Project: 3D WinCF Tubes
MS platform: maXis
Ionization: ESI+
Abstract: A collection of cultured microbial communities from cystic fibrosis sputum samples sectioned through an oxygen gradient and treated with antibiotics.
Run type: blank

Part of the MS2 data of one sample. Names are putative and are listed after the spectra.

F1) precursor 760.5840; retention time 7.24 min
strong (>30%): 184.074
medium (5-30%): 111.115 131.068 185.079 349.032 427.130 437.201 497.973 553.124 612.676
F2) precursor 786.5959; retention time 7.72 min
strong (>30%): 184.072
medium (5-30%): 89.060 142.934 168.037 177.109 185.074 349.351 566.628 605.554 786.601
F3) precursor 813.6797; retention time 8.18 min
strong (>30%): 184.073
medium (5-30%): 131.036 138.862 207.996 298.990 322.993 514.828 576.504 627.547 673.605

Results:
F1 (760.5840): Lipid: PC 34:1 (C42H82NO8P, [M+H]+). Only the total of carbons and double bonds is known.
F2 (786.5959): PC 36:2, C44H84NO8P, [M+H]+; phosphatidylcholine by its class-specific fragments. Only the total of carbons and double bonds is known.
F3 (813.6797): sphingomyelin; SM 42:2;O2; C47H93N2O6P; [M+H]+. Only the total of carbons and double bonds is known.
Peak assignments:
627.547 = C38H76O4P+
